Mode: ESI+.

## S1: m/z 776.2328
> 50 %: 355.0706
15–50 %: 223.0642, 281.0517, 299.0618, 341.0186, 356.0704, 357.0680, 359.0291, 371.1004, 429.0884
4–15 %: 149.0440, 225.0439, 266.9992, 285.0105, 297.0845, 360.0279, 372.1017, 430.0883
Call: Not annotated. RT = 10.0 min

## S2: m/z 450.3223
> 50 %: 339.2698, 414.3013 [C26H40NO3+ (loss of 2 H2O)]
15–50 %: 107.0855 [C8H11+], 159.1166 [C12H15+], 199.1485 [C15H19+], 201.1632 [C15H21+], 211.1482 [C16H19+], 213.1641 [C16H21+], 215.1799 [C16H23+], 225.1651, 229.1578, 321.2575 [C24H33+], 325.2533, 340.2738, 415.3030
4–15 %: 147.1176 [C11H15+], 158.0819 [C7H12NO3+], 161.1330 [C12H17+]
Call: [M+H]+ of glycodeoxycholic acid (C26H43NO5); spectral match. CC(CCC(=O)NCC(=O)O)C1CCC2C3CCC4CC(O)CCC4(C)C3CC(O)C12C. (Lipids and lipid-like molecules / Steroids and steroid derivatives). RT = 5.4 min

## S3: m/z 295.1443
> 50 %: 295.1434 [C18H19N2O2+ precursor]
15–50 %: 130.0662 [C9H8N+], 136.0780, 166.0870 [C9H12NO2+], 220.1007, 221.1078 [C15H13N2+ (loss of C3H6O2)], 222.1160 [C15H14N2+•], 235.1232 [C16H15N2+ (loss of C2H4O2)], 236.1307 [C16H16N2+•], 280.1208 [C17H16N2O2+•]
4–15 %: 132.0842, 160.0760 [C10H10NO+], 164.0712 [C9H10NO2+], 234.1136, 237.1364, 249.1404, 277.1354, 281.1237
Call: The ion is C18H19N2O2+. Class: Indoles and derivatives. Estimated probability 0.99. RT = 5.1 min

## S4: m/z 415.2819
> 50 %: 357.2785 [C24H37O2+ (loss of H3NaO2)]
15–50 %: 135.1166 [C10H15+], 147.1172 [C11H15+], 149.1328 [C11H17+], 161.1324 [C12H17+], 358.2820, 413.2639, 415.2801 [C24H40NaO4+ precursor]
4–15 %: 107.0852 [C8H11+], 121.1006 [C9H13+], 133.1004 [C10H13+], 175.1481 [C13H19+], 201.1640 [C15H21+], 215.1803 [C16H23+], 247.1692 [C16H23O2+], 261.1842 [C17H25O2+], 321.2574 [C24H33+ (loss of H7NaO4)], 339.2714
Call: [M+Na]+ of Deoxycholic acid (C24H40O4); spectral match. OC1CCC2(C)C(CCC3C2CC(O)C2(C)C(C(C)CCC(=O)O)CCC32)C1 Alternative with the same formula: ChenoDeoxyCholic acid (CC(CCC(=O)O)C1CCC2C3C(O)CC4CC(O)CCC4(C)C3CCC12C). Compound class: Lipids and lipid-like molecules > Steroids and steroid derivatives. RT = 5.7 min

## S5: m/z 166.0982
> 50 %: 124.0875 [C6H10N3+ (loss of C2H2O)]
15–50 %: 83.0602 [C4H7N2+ (loss of C4H5NO)], 123.0913 [C7H11N2+ (loss of HNCO)], 125.0872
4–15 %: 80.0499 [C5H6N+ (loss of C3H6N2O)], 106.0660 [C7H8N+ (loss of CH4N2O)], 107.0603 [C6H7N2+ (loss of C2H5NO)], 148.0884, 164.1430, 166.0992 [C8H12N3O+ precursor]
≤ 4 %: 108.0438, 121.0907, 126.0681
Call: Ion C8H12N3O+, likely [M+H]+ of C8H11N3O; structure open. Class: Organonitrogen compounds. Estimated probability 0.91. RT = 12.1 min.
Structure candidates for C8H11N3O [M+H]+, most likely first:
  N-(4,6-dimethylpyrimidin-2-yl)acetamide, CC(=O)Nc1nc(C)cc(C)n1: 0.05
  N-(2,5-dimethylpyrimidin-4-yl)acetamide, CC(=O)Nc1nc(C)ncc1C (in silico): 0.05
  something else: 0.90

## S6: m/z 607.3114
> 50 %: 359.1601 [C19H23N2O5+]
15–50 %: 343.1652 [C19H23N2O4+], 358.1515 [C19H22N2O5+•], 360.1630, 464.2190 [C26H30N3O5+], 465.2235, 482.2269
4–15 %: 330.1582, 331.1658 [C18H23N2O4+], 344.1660, 466.2299, 483.2333, 589.3008 [C33H41N4O6+ (loss of H2O)], 605.2971
≤ 4 %: 361.1678, 392.2007, 406.2094, 607.3126 [C33H43N4O7+ precursor]
Call: Ion C33H43N4O7+, likely [M+H]+ of C33H42N4O7; structure open. Class: Tetrapyrroles and derivatives. Estimated probability 0.92. RT = 3.9 min

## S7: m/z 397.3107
> 50 %: 397.3089 [C27H41O2+ precursor]
15–50 %: 105.0707 [C8H9+], 107.0860 [C8H11+], 133.1017 [C10H13+], 145.1017 [C11H13+], 147.1157, 159.1169 [C12H15+], 161.1328 [C12H17+], 171.1160 [C13H15+], 173.1328 [C13H17+], 199.1477 [C15H19+], 213.1637 [C16H21+], 227.1794 [C17H23+], 241.1942, 255.2092
4–15 %: 123.1162 [C9H15+], 175.1488 [C13H19+], 303.2323 [C20H31O2+ (loss of C7H10)]
Call: The ion is C27H41O2+. Class: Steroids and steroid derivatives. Estimated probability 0.99. RT = 6.1 min

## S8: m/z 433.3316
> 50 %: 145.1019 [C11H13+], 397.3093 [C27H41O2+ (loss of 2 H2O)]
15–50 %: 95.0851 [C7H11+], 107.0855 [C8H11+], 119.0856 [C9H11+], 121.1017 [C9H13+], 123.1154, 135.1162 [C10H15+], 147.1166 [C11H15+], 159.1173 [C12H15+], 187.1507, 199.1483 [C15H19+], 201.1636 [C15H21+], 213.1643 [C16H21+], 241.1954 [C18H25+], 271.2065 [C19H27O+], 379.3000 [C27H39O+ (loss of 3 H2O)], 398.3149
Call: The ion is C27H45O4+. Class: Steroids and steroid derivatives. Estimated probability 1.00. RT = 6.6 min.
Structure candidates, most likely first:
  3beta,4beta-dihydroxycholest-5-en-26-oate, CC(CCCC(C)C1CCC2C3CC=C4C(O)C(O)CCC4(C)C3CCC12C)C(=O)O as [M+H]+: 0.05
  trihydroxycholestanoic acid, CC(CCCC(C)C1CCC2C3C(O)CC4CC(O)CCC4(C)C3CC(O)C12C)C(=O)O as [M+H-H2O]+: 0.04
  CC(CCCC(C)C1CC(O)C2C3C(O)CC4CC(O)CCC4(C)C3CCC12C)C(=O)O as [M+H-H2O]+: 0.03
  CC(CCCC(C)C1C(O)CC2C3C(O)CC4CC(O)CCC4(C)C3CCC21C)C(=O)O as [M+H-H2O]+: 0.03
  something else: 0.85

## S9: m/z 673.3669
> 50 %: 299.1721
15–50 %: 86.0964 [C5H12N+], 101.0705 [C4H9N2O+], 143.1171 [C7H15N2O+], 171.1131 [C8H15N2O2+], 258.1626, 286.1583 [C21H20N+], 287.1508 [C15H19N4O2+], 300.1734, 457.2572, 485.2495 [C24H33N6O5+], 584.3203 [C29H42N7O6+ (loss of C3H7NO2)]
4–15 %: 84.0435, 259.1623 [C8H19N8O2+], 315.1539 [C12H21N5O5+•], 397.1815, 454.2054 [C18H28N7O7+], 585.3223
Call: Ion C32H49N8O8+, likely [M+H]+ of C32H48N8O8; structure open. Estimated probability 0.91. RT = 3.6 min.
Structure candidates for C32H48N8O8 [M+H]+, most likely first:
  CC(C)CC(NC(=O)CN)C(=O)NC(CCC(N)=O)C(=O)NC(Cc1c[nH]c2ccccc12)C(=O)NC(C(=O)NC(C)C(=O)O)C(C)C (in silico): 0.10
  something else: 0.90

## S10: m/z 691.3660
> 50 %: 201.1229 [C9H17N2O3+], 229.1182 [C10H17N2O4+], 298.1401 [C13H20N3O5+], 316.1492 [C11H20N6O5+•], 576.2995
15–50 %: 116.0714 [C5H10NO2+], 120.0813 [C8H10N+], 183.1114 [C7H13N5O+•], 207.1126 [C11H15N2O2+], 229.1534, 235.1077 [C12H15N2O3+], 348.1905, 417.2142 [C21H29N4O5+], 435.2239, 445.2081, 463.2199 [C22H31N4O7+], 548.3062 [C24H44N4O10+•], 558.2933 [C28H40N5O7+]
Call: Ion C33H51N6O10+, likely [M+H]+ of C33H50N6O10; structure open. Class: Polypeptides. Estimated probability 0.99. RT = 4.1 min.
Structure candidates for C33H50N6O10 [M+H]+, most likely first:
  CCC(C)C(NC(=O)C(Cc1ccccc1)NC(=O)C(CO)NC(=O)C(CC(C)C)NC(=O)C(N)CC(=O)O)C(=O)N1CCCC1C(=O)O (in silico): 0.07
  CCC(C)C(NC(=O)C(N)CC(=O)O)C(=O)NC(CO)C(=O)NC(Cc1ccccc1)C(=O)NC(C(=O)N1CCCC1C(=O)O)C(C)CC (in silico): 0.04
  something else: 0.89

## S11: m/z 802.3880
> 50 %: 529.2767 [C26H37N6O6+]
15–50 %: 229.1181 [C10H17N2O4+], 246.1439, 256.1446 [C15H18N3O+], 274.1194 [C14H16N3O3+], 284.1407 [C18H20O3+•], 412.1962 [C20H30NO8+], 530.2786
4–15 %: 125.0706 [C6H9N2O+], 228.1328, 285.1413, 315.1449, 371.1720, 413.2007, 415.1936 [C16H27N6O7+], 432.2213 [C16H30N7O7+], 531.2814, 802.3842 [C40H52N9O9+ precursor]
Call: Ion C40H52N9O9+, likely [M+H]+ of C40H51N9O9; structure open. Class: Carboxylic acids and derivatives. Estimated probability 0.91. RT = 4.1 min.
Structure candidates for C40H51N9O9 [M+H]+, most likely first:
  CC(C)C(NC(=O)C(CCC(N)=O)NC(=O)C(Cc1c[nH]c2ccccc12)NC(=O)C1CCCN1C(=O)C(Cc1c[nH]c2ccccc12)NC(=O)C(N)CO)C(=O)O (in silico): 0.18
  something else: 0.82

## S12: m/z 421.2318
> 50 %: 321.1443 [C12H27NaO6P+], 421.2323 [C18H39NaO7P+ precursor]
15–50 %: 146.9812 [C2H5NaO4P+], 221.0539, 419.1792
4–15 %: 121.0655, 203.0446 [C6H13NaO4P+], 225.0774, 322.1442, 337.1962
Call: [M+Na]+ of Tri(butoxyethyl)phosphate (C18H39O7P); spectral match. CCCCOCCOP(=O)(OCCOCCCC)OCCOCCCC. Compound class: Organic phosphoric acids and derivatives. RT = 6.8 min

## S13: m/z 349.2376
> 50 %: 149.1328 [C11H17+], 253.1952 [C19H25+ (loss of C2H8O4)], 271.2057 [C19H27O+ (loss of C2H6O3)]
15–50 %: 119.0855 [C9H11+], 133.1007 [C10H13+], 145.1014 [C11H13+], 147.1169 [C11H15+], 157.1016 [C12H13+], 159.1170 [C12H15+], 161.0959 [C11H13O+], 171.1171 [C13H15+], 175.1109 [C12H15O+], 254.1999, 272.2089, 283.2051, 295.2046, 313.2155 [C21H29O2+ (loss of 2 H2O)], 331.2265 [C21H31O3+ (loss of H2O)]
Call: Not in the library, but it fragments like ALFADOLONE (aDOLONE) ACETATE, BP STANDARD (CC(=O)OCC(=O)C1CCC2C3CCC4CC(O)CCC4(C)C3C(=O)CC12C) offset by -42.0106 = -C2H2O. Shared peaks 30, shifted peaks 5. That gives C21H32O4 ([M+H]+). Treat the relationship as a lead only. RT = 3.8 min

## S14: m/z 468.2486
> 50 %: 344.1732 [C19H24N2O4+•]
15–50 %: 285.1604 [C17H21N2O2+], 343.1657 [C19H23N2O4+], 345.1748
4–15 %: 156.0776 [C6H10N3O2+], 286.1620, 468.2511 [C26H34N3O5+ precursor]
≤ 4 %: 110.0701, 150.0546, 271.1446, 346.1778
Call: The ion is C26H34N3O5+. May be an in-source fragment. Estimated probability 0.93. RT = 3.9 min

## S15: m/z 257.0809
> 50 %: 95.0493 [C6H7O+], 107.0491 [C7H7O+], 123.0440 [C7H7O2+], 163.0389 [C9H7O3+ (loss of C6H6O)]
15–50 %: 135.0439 [C8H7O2+], 137.0236 [C7H5O3+]
4–15 %: 77.0392 [C6H5+ phenyl], 96.0529, 105.0451, 108.0530, 119.0483 [C8H7O+], 121.0283 [C7H5O2+], 121.0651 [C8H9O+], 124.0479, 165.0695 [C13H9+ (loss of C2H4O4)], 199.0753 [C13H11O2+ (loss of C2H2O2)], 239.0715, 257.0789 [C15H13O4+ precursor]
Call: Putatively Dihydrodaidzein (C15H12O4, [M+H]+): O=C1c2ccc(O)cc2OCC1c1ccc(O)cc1. Class: Isoflavonoids. RT = 3.9 min

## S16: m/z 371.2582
> 50 %: 355.2633, 371.2577 [C24H35O3+ precursor]
15–50 %: 107.0855 [C8H11+], 119.0848 [C9H11+], 133.1013 [C10H13+], 145.1013 [C11H13+], 147.1181, 159.1172 [C12H15+], 173.1320 [C13H17+], 185.1317 [C14H17+], 197.1338, 199.1490 [C15H19+], 211.1479 [C16H19+], 213.1631 [C16H21+], 245.1527, 247.1702 [C16H23O2+], 261.1833, 353.2482 [C24H33O2+ (loss of H2O)]
Call: Level 3: related to the [M+H-2H2O]+ ion of 6a,12a-Dihydroxylithocholic acid, CC(CCC(=O)O)C1CCC2C3CC(O)C4CC(O)CCC4(C)C3CC(O)C12C, with -H2 (-2.0157 Da). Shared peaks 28, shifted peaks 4. That gives C24H35O3+. The scaffold is a hypothesis. RT = 5.2 min

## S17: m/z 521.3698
> 50 %: 148.0040, 241.1301 [C10H17N4O3+], 486.2656, 503.3599 [C28H47N4O4+ (loss of H2O)], 521.3698 [C28H49N4O5+ precursor]
15–50 %: 170.0922 [C7H12N3O2+], 197.1405 [C9H17N4O+], 242.1343, 397.2689 [C21H37N2O5+], 487.2699, 504.2750, 504.3574
4–15 %: 166.0862 [C9H12NO2+], 361.2582, 459.3659, 465.2823, 505.2729, 519.3149
Call: Ion C28H49N4O5+, likely [M+H]+ of C28H48N4O5; structure open. Estimated probability 0.92. RT = 5.1 min.
Structure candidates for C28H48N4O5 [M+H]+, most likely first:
  CCCCCCC(O)CC=CCCCCCCCC(=O)NCCC(=O)NC(Cc1cncn1C)C(=O)O (in silico): 0.16
  something else: 0.84

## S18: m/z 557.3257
> 50 %: 166.0864, 183.0434, 321.2581 [C16H37N2O2S+], 339.2691 [C24H35O+], 396.2895 [C26H38NO2+], 521.3044 [C28H45N2O5S+ (loss of 2 H2O)]
15–50 %: 125.0967, 126.0215 [C2H8NO3S+], 165.0911, 229.1617 [C13H25OS+], 319.2427 [C16H35N2O2S+], 322.2646, 337.2507, 340.2692, 368.2954 [C25H38NO+], 397.2932, 502.3300, 522.3109
Call: [M+H]+ of C28H48N2O7S; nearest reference CC(CCC(=O)NCC(=O)NCCS(=O)(=O)O)C1CCC2C3CCC4CC(O)CCC4(C)C3CC(O)C12C, or a close isomer. RT = 5.0 min

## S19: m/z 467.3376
> 50 %: 253.1957 [C19H25+], 395.2941 [C27H39O2+ (loss of H8O4)]
15–50 %: 145.1017 [C11H13+], 147.1171 [C11H15+], 159.1164 [C12H15+], 199.1481 [C15H19+], 211.1490 [C16H19+], 254.1971, 255.2119 [C19H27+], 271.2053, 283.2404, 343.0735, 371.2607, 396.2988, 413.3046 [C27H41O3+ (loss of 3 H2O)], 429.2597
4–15 %: 161.1355, 430.2629
Call: Ion C27H47O6+, likely [M+H]+ of C27H46O6; structure open. Class: Steroids and steroid derivatives. Estimated probability 0.94. RT = 4.9 min.
Structure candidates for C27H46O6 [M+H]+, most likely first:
  CC(CCC(O)C(C)C1CCC2C3C(O)CC4CC(O)CCC4(C)C3CC(O)C12C)C(=O)O: 0.08
  CC(CC(O)CC(C)C1CCC2C3C(O)CC4CC(O)CCC4(C)C3CC(O)C12C)C(=O)O: 0.07
  CC(CCC(O)C(C)C1C(O)CC2C3C(O)CC4CC(O)CCC4(C)C3CCC21C)C(=O)O: 0.06
  CC(CCCC(C)C1CCC2C3C(O)CC4CC(O)CC(O)C4(C)C3CC(O)C12C)C(=O)O: 0.05
  something else: 0.74

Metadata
Sample origin: Acinonyx jubatus
Instrument: maXis
Preparation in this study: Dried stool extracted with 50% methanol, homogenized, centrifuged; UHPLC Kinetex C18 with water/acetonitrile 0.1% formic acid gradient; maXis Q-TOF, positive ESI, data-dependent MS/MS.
This injection: material: feces; treatment: Special Beef diet; health: healthy
Title: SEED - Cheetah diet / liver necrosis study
